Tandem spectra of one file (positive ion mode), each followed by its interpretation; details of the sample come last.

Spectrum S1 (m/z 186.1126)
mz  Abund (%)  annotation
70.029  6  C3H4NO+
72.044  9  C3H6NO+
80.050  9  C5H6N+
84.044  14  C4H6NO+
84.081  20  C5H10N+
86.096  9  C5H12N+
112.112  7  C7H14N+ (C2H2O3 lost)
122.096  18  C8H12N+ (CH2O2 + H2O lost)
140.107  100  C8H14NO+ (CH2O2 lost)
186.113  56  C9H16NO3+ (precursor)
Ion formula C9H16NO3+; adduct and structure open. Class: Carboxylic acids and derivatives. Retention 132 s.

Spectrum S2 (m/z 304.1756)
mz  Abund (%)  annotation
69.034  9  C4H5O+
70.065  11
72.081  13
84.081  7
85.028  9  C4H5O2+
86.096  21
113.060  100  C6H9O2+
146.118  12
148.004  10
205.097  5
Ion formula C14H26NO6+; adduct and structure open. Retention 132 s.

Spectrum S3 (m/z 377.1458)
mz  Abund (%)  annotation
69.034  12  C4H5O+
70.065  22
84.081  12
86.096  21
110.071  8
120.081  10
172.087  24  C10H10N3+
216.077  13  C11H10N3O2+
243.088  63  C12H11N4O2+
377.145  100  C17H21N4O6+ (precursor)
C17H20N4O6, [M+H]+: Riboflavin or an isomer (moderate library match). Cc1cc2nc3c(=O)[nH]c(=O)nc-3n(CC(O)C(O)C(O)CO)c2cc1C. Belongs to Organoheterocyclic compounds > Pteridines and derivatives. Retention 133 s.

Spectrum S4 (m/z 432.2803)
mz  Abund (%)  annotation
70.065  42
72.081  18
84.081  23
86.096  20
89.060  100  C4H9O2+
110.071  13
129.102  14
133.086  60  C6H13O3+
177.112  18  C8H17O4+
415.254  37  C18H39O10+ (NH3 lost)
Ion formula C18H42NO10+; adduct and structure open. Class: Organooxygen compounds. Retention 134 s.

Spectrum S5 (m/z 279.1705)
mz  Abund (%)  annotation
69.070  10  C5H9+
86.096  100  C5H12N+
120.081  35  C8H10N+
124.087  5
149.023  23  C8H5O3+
166.086  6  C9H12NO2+
204.044  5
279.170  8  C15H23N2O3+ (precursor)
Ion C15H23N2O3+, likely [M+H]+ of C15H22N2O3; structure open. Class: Carboxylic acids and derivatives. Retention 135 s.
Possible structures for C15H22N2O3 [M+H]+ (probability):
  17% H-Ile-Phe, CCC(C)C(N)C(=O)NC(Cc1ccccc1)C(=O)O
  6% H-Leu-Phe-OH, CC(C)CC(N)C(=O)NC(Cc1ccccc1)C(=O)O
  77% other

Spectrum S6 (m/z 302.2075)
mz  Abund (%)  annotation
69.070  8  C5H9+
70.065  4
81.070  4
86.096  100  C5H12N+
132.102  10  C6H14NO2+
143.118  17  C7H15N2O+
171.113  15  C8H15N2O2+
189.123  10  C8H17N2O3+
Ion C14H28N3O4+, likely [M+H]+ of C14H27N3O4; structure open. Retention 136 s.

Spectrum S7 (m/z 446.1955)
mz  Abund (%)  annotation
76.022  100  C2H6NS+
83.049  27  C5H7O+
84.044  32  C4H6NO+
116.016  24  C4H6NOS+
130.050  21  C5H8NO3+
139.112  70  C9H15O+
162.022  42  C5H8NO3S+
179.048  79
233.059  20
308.091  48  C10H18N3O6S+
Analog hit: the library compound | CC(C)=CCCC(C)=CCNC(CCC(=O)NC(CS)C(=O)NCC(=O)O)C(=O)O | [M+H]+ | delta +1.9793 | +O -CH2. Formula C19H31N3O7S, [M+H]+. The link is tentative. Retention 137 s.

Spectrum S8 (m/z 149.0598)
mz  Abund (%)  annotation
56.965  26
57.070  36
65.039  51  C5H5+ (C4H4O2 lost)
93.034  17  C6H5O+ (C3H4O lost)
93.070  10  C7H9+ (C2O2 lost)
111.044  12  C6H7O2+ (C3H2 lost)
121.028  100  C7H5O2+ (C2H4 lost)
121.039  24
131.002  31
149.060  28  C9H9O2+ (precursor)
Ion formula C9H9O2+; adduct and structure open. Retention 138 s.
Possible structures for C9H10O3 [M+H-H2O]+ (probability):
  36% Ethyl salicylate, CCOC(=O)c1ccccc1O
  3% 2-Ethoxybenzoic acid, CCOc1ccccc1C(=O)O
  61% other

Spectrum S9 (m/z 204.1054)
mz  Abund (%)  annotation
55.055  25  C4H7+
58.995  61  C2H3S+
76.022  18  C2H6NS+
81.070  57  C6H9+
86.990  24  C3H3OS+
100.112  100  C6H14N+
115.058  19  C6H11S+ (C3H7NO2 lost)
158.100  38  C8H16NS+ (CH2O2 lost)
187.079  100  C9H15O2S+ (NH3 lost)
204.105  81  C9H18NO2S+ (precursor)
Ion formula C9H18NO2S+; adduct and structure open. Class: Carboxylic acids and derivatives. Retention 140 s.

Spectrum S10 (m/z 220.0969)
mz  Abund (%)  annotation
79.054  17  C6H7+
103.054  21  C8H7+
105.070  94  C8H9+
107.049  17  C7H7O+
120.081  16  C8H10N+
129.070  19  C10H9+ (C2H5NO3 lost)
146.096  17  C10H12N+ (C2H2O3 lost)
156.081  17  C11H10N+ (CH2O2 + H2O lost)
174.091  86  C11H12NO+ (CH2O2 lost)
220.097  100  C12H14NO3+ (precursor)
Ion formula C12H14NO3+; adduct and structure open. Class: Carboxylic acids and derivatives. Retention 142 s.

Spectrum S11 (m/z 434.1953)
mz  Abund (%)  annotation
76.022  71  C2H6NS+
84.044  25  C4H6NO+
116.016  18  C4H6NOS+
127.112  26  C8H15O+
159.084  98  C8H15OS+
162.022  29  C5H8NO3S+
179.048  34
202.126  21  C10H20NOS+
287.142  100  C13H23N2O3S+
359.163  18  C16H27N2O5S+ (C2H5NO2 lost)
Ion C18H32N3O7S+, likely [M+H]+ of C18H31N3O7S; structure open. Class: Carboxylic acids and derivatives. Retention 142 s.
Possible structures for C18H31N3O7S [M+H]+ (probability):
  21% CCCCCC(=O)CCSCC(NC(=O)CCC(N)C(=O)O)C(=O)NCC(=O)O (in silico)
  79% other

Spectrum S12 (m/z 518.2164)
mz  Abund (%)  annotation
70.065  40  C4H8N+
76.022  75  C2H6NS+
84.044  42  C4H6NO+
86.096  70  C5H12N+
104.107  61  C5H14NO+
116.016  39  C4H6NOS+
162.022  45  C5H8NO3S+
179.048  57
184.073  100  C9H12O4+•
371.164  60  C17H27N2O5S+
C22H36N3O9S+ fits the precursor and fragments; [M+H]+ of C22H35N3O9S. Structure not assigned. Retention 145 s.

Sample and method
Organism: Mus musculus
Acquired on: Q Exactive
Preparation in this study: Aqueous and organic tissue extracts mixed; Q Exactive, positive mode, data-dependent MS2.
This injection: extract: aqueous and organic extracts mixed; material: oesophagus tissue; method: Q Exactive, positive mode, ddMS2
Data set: Mice GIMap Oesophagus Positive
Repository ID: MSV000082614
